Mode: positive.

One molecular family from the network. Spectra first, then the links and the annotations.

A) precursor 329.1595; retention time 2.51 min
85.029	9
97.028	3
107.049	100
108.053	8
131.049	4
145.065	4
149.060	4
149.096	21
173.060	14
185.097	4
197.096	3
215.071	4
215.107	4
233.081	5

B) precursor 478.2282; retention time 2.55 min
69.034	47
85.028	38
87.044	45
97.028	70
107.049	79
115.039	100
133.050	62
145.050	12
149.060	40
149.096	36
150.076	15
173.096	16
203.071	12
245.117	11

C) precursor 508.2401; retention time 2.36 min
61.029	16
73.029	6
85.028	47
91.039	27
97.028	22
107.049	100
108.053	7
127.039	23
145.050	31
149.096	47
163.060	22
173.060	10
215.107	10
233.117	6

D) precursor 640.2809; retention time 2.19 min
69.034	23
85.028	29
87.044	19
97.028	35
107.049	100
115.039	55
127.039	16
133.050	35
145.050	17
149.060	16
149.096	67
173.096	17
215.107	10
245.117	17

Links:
D vs B: delta m/z 162.053, +C6H10O5
C vs B: delta m/z 30.012, +CH2O
C vs A: delta m/z 179.081, +C6H13NO5

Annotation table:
B: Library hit: O(C(C)CCc1ccc(O)cc1)C1OC(COC2OCC(O)(CO)C2O)C(O)C(O)C1O; C21H32O11; [M+NH4]+. A positional isomer or stereoisomer could give the same spectrum.
D: Composition C27H46NO16+; not identified further. (p = 1.00)
C: Likely formula C22H34O12 ([M+NH4]+, ion C22H38NO12+).
A: Likely formula C16H24O7 ([M+H]+, ion C16H25O7+).
